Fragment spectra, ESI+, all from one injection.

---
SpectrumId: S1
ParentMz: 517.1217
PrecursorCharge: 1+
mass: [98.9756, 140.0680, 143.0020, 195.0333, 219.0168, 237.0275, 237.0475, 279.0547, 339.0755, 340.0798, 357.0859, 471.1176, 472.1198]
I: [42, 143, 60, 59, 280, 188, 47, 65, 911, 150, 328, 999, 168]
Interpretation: No confident match or formula. Eluted at 1.6 min.

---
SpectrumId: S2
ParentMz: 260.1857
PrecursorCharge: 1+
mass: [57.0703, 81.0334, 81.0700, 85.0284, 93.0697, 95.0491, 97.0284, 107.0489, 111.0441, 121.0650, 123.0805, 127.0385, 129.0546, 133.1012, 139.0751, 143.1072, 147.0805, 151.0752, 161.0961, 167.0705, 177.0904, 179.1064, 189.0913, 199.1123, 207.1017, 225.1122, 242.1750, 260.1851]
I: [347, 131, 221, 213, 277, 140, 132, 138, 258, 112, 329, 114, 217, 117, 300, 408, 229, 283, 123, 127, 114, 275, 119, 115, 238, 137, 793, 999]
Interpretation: Fragments: 242.1750 C13H24NO3+, 143.1072 C8H15O2+. Tentative composition C13H26NO4+. Eluted at 1.6 min.

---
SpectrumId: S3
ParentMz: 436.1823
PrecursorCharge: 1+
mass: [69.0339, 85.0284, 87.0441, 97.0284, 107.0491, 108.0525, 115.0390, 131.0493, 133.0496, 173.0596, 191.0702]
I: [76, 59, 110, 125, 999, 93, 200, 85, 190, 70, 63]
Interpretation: Main product ions: 115.0390 C5H7O3+, 107.0491 C7H7O+. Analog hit: a known compound | CC(CCc1ccc(O)cc1)OC1OC(COC2OCC(O)(CO)C2O)C(O)C(O)C1O | [M+NH4]+ | delta -42.0470 | -C3H6. 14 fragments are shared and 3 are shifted. Ion C18H30NO11+, neutral C18H26O11. The link is tentative. Eluted at 1.6 min.

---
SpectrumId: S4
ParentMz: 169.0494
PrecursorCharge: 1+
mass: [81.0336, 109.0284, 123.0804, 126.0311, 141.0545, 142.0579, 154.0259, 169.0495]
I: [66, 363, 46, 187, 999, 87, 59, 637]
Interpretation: Fragments: 141.0545 C7H9O3+, 109.0284 C6H5O2+, 81.0336 C5H5O+. Ion C8H9O4+, likely [M+H]+ of C8H8O4; structure open. Eluted at 1.6 min.
Chance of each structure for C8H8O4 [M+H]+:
- 2,6-Dimethoxyquinone, COC1=CC(=O)C=C(OC)C1=O: 0.30
- 2,5-Dimethoxy-1,4-benzoquinone, COC1=CC(=O)C(OC)=CC1=O: 0.17
- 4,5-dimethoxycyclohexa-3,5-diene-1,2-dione, COC1=CC(=O)C(=O)C=C1OC: 0.09
- 3,5-dimethoxycyclohexa-3,5-diene-1,2-dione, COC1=CC(=O)C(=O)C(OC)=C1: 0.05
- something else: 0.39

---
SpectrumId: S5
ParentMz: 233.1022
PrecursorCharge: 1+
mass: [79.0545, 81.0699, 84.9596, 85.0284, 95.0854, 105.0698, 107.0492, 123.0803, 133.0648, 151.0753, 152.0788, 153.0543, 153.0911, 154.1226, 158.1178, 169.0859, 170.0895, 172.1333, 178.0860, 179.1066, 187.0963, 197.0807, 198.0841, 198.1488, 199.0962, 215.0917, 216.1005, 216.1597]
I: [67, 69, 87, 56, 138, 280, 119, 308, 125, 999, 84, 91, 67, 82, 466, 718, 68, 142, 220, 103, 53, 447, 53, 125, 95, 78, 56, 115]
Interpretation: Peaks explained: 197.0807 C10H13O4+, 169.0859 C9H13O3+, 151.0753 C9H11O2+. Ion C10H17O6+, likely [M+H]+ of C10H16O6; structure open. Eluted at 1.6 min.

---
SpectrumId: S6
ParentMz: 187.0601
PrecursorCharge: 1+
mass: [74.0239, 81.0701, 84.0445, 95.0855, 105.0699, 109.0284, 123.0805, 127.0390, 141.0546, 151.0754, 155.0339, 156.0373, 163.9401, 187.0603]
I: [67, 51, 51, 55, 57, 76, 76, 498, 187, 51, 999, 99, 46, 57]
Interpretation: Main product ions: 155.0339 C7H7O4+, 127.0390 C6H7O3+. Ion C8H11O5+, likely [M+H]+ of C8H10O5; structure open. Eluted at 1.6 min.
Chance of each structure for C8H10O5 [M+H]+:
- 5,6-dimethoxybenzene-1,2,4-triol, COc1c(O)cc(O)c(O)c1OC: 0.08
- 3,6-dimethoxybenzene-1,2,4-triol, COc1cc(O)c(OC)c(O)c1O (in silico): 0.07
- 2,4-dimethoxybenzene-1,3,5-triol, COc1c(O)cc(O)c(OC)c1O: 0.04
- 4R-Talactone B, COC(=O)CC1=C(O)C(=O)OC1C: 0.04
- something else: 0.77

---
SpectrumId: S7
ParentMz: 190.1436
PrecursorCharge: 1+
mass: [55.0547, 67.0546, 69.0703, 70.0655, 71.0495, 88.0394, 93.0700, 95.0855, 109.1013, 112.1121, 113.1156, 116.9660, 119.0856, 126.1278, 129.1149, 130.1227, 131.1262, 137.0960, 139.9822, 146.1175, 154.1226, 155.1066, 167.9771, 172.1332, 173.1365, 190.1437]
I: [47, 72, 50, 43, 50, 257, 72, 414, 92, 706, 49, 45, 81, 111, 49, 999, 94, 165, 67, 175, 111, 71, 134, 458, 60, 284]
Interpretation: Assigned ions: 172.1332 C9H18NO2+, 146.1175 C7H16NO2+, 130.1227 C7H16NO+, 112.1121 C7H14N+, 95.0855 C7H11+, 88.0394 C3H6NO2+. Ion C9H20NO3+, likely [M+H]+ of C9H19NO3; structure open. Eluted at 1.6 min.
Chance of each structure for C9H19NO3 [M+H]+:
- CCCCCC(O)C(N)CC(=O)O (in silico): 0.13
- something else: 0.87

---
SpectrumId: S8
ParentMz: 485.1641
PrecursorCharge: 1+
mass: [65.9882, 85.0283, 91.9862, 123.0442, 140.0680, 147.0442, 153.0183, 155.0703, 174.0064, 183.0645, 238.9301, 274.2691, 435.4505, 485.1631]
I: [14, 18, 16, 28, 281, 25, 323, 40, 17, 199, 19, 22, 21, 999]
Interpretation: Unassigned. Eluted at 1.6 min.

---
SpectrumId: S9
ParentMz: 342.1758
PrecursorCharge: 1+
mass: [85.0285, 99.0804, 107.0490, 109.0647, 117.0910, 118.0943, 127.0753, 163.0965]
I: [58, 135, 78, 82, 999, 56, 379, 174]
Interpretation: Ion C13H28NO9+, likely [M+NH4]+ of C13H24O9; structure open. Likely class: Fatty Acyls. Eluted at 1.6 min.

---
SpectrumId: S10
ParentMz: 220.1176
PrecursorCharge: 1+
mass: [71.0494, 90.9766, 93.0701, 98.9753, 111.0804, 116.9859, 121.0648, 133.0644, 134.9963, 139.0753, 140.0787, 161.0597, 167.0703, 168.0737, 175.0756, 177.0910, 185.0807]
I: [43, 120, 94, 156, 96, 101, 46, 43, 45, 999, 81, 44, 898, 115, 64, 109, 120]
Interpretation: Fragments: 185.0807 C9H13O4+, 167.0703 C9H11O3+, 139.0753 C8H11O2+. Ion C9H18NO5+, likely [M+NH4]+ of C9H14O5; structure open. Eluted at 1.6 min.
Chance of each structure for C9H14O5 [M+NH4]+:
- 4-oxononanedioic acid, O=C(O)CCCCC(=O)CCC(=O)O: 0.05
- 5-oxononanedioic acid, O=C(O)CCCC(=O)CCCC(=O)O: 0.05
- something else: 0.90

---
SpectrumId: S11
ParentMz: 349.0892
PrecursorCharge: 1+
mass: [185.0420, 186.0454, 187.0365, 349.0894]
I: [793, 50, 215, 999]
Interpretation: Fragment formulas: 187.0365 C9H8NaO3+, 185.0420 C6H10NaO5+. Ion C15H18NaO8+, likely [M+Na]+ of C15H18O8; structure open. Eluted at 1.6 min.
Chance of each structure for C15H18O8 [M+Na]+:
- O=C(C=Cc1ccccc1O)OC1OC(CO)C(O)C(O)C1O: 0.08
- O=C(O)C=Cc1ccccc1OC1OC(CO)C(O)C(O)C1O: 0.05
- O=C(O)C=Cc1ccc(OC2OC(CO)C(O)C(O)C2O)cc1: 0.05
- Coumaroyl Hexoside, O=C(C=Cc1ccc(O)cc1)OC1OC(CO)C(O)C(O)C1O: 0.05
- something else: 0.77

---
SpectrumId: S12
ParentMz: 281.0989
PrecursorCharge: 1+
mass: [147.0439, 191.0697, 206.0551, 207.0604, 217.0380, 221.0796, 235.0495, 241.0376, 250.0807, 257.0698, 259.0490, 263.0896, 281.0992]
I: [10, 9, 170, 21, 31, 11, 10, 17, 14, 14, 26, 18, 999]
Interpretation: Fragment formulas: 263.0896 C12H16NaO5+, 147.0439 C9H7O2+. Ion C12H18NaO6+, likely [M+Na]+ of C12H18O6; structure open. Eluted at 1.6 min.

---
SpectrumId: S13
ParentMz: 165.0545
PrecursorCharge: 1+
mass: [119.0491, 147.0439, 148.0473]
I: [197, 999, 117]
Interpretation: Assigned ions: 147.0439 C9H7O2+, 119.0491 C8H7O+. Ion formula C9H9O3+; adduct and structure open. Eluted at 1.7 min.

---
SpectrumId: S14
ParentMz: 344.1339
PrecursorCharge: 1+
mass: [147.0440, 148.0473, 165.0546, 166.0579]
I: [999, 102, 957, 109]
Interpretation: Main product ions: 165.0546 C9H9O3+, 147.0440 C9H7O2+. Ion C15H22NO8+, likely [M+NH4]+ of C15H18O8; structure open. Eluted at 1.7 min.
Chance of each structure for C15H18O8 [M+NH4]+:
- O=C(O)C=Cc1ccc(OC2OC(CO)C(O)C(O)C2O)cc1: 0.30
- Coumaroyl Hexoside, O=C(C=Cc1ccc(O)cc1)OC1OC(CO)C(O)C(O)C1O: 0.08
- O=C(O)C=Cc1ccccc1OC1OC(CO)C(O)C(O)C1O: 0.05
- something else: 0.57

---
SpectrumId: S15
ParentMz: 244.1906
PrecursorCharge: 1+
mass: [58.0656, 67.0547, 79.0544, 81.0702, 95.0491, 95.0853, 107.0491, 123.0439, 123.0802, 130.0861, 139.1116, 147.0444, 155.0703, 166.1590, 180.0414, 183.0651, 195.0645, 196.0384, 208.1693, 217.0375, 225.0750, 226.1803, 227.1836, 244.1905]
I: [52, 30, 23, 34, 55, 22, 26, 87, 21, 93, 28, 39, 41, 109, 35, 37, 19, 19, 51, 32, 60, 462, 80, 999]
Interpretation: Fragments: 226.1803 C13H24NO2+, 166.1590 C11H20N+. Ion C13H26NO3+, likely [M+H]+ of C13H25NO3; structure open. Eluted at 1.7 min.

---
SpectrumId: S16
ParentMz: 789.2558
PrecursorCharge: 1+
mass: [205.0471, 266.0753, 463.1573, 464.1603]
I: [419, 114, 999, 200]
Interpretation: Not annotated. Eluted at 1.7 min.

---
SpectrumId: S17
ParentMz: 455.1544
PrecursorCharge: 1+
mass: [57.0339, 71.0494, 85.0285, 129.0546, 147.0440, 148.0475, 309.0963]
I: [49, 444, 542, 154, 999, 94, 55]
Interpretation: Main product ions: 147.0440 C9H7O2+, 129.0546 C6H9O3+, 85.0285 C4H5O2+, 71.0494 C4H7O+. Ion formula C21H27O11+; adduct and structure open. Eluted at 1.7 min.

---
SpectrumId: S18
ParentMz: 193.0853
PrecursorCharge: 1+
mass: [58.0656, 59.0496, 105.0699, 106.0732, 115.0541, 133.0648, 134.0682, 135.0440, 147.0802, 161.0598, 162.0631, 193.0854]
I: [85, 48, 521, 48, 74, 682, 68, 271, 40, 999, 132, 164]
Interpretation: Ion formula C11H13O3+; adduct and structure open. Eluted at 1.7 min.

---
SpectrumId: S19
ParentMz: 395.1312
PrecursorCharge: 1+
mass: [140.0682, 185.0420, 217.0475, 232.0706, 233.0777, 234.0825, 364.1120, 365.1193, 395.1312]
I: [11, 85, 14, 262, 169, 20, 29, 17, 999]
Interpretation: Neutral losses: C6H10O5 (an anhydrohexose) to 233.0777. [M+Na]+, C17H24O9, COc1cc(C=CCO)cc(OC)c1OC1OC(CO)C(O)C(O)C1O, Syringin [level 2] Stereochemistry is not determined. Eluted at 1.7 min.

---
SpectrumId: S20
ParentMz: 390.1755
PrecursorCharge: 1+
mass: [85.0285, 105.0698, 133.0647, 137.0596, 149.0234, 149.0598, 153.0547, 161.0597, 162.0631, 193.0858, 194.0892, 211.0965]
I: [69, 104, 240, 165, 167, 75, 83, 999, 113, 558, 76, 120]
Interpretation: Fragment formulas: 211.0965 C11H15O4+, 193.0858 C11H13O3+, 161.0597 C10H9O2+, 133.0647 C9H9O+. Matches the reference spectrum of Syringin. Formula C17H24O9, ion [M+NH4]+, structure COc1cc(C=CCO)cc(OC)c1OC1OC(CO)C(O)C(O)C1O. A positional isomer or stereoisomer could give the same spectrum. Eluted at 1.7 min.

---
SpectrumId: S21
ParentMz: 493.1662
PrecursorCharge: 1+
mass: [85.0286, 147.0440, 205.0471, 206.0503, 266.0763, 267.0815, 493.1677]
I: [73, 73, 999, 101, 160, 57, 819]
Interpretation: Assigned ions: 205.0471 C9H10NaO4+, 147.0440 C9H7O2+. Ion C22H30NaO11+, likely [M+Na]+ of C22H30O11; structure open. Eluted at 1.7 min.
Chance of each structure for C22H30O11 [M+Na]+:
- COc1cc(C(O)C(CO)Oc2c(OC)cc(C(O)C(O)CO)cc2OC)cc(OC)c1O (in silico): 0.18
- something else: 0.82

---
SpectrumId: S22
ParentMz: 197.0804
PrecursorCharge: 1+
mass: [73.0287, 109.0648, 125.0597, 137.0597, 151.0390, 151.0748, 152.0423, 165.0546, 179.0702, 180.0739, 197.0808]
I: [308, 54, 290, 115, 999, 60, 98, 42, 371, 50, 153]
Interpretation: Assigned ions: 179.0702 C10H11O3+, 151.0748 C9H11O2+, 151.0390 C8H7O3+, 137.0597 C8H9O2+, 125.0597 C7H9O2+, 73.0287 C3H5O2+. Ion formula C10H13O4+; adduct and structure open. Eluted at 1.7 min.

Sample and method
Species: Mus musculus
Instrument: Q Exactive
Preparation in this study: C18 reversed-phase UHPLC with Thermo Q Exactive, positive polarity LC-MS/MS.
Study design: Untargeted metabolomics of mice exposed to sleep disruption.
Sample metadata: strain: C57BL/6N; method: C18 reversed-phase UHPLC, positive mode, Q Exactive; treatment: sleep disruption (group not specified)
Data set: ONR MouseStudy
Repository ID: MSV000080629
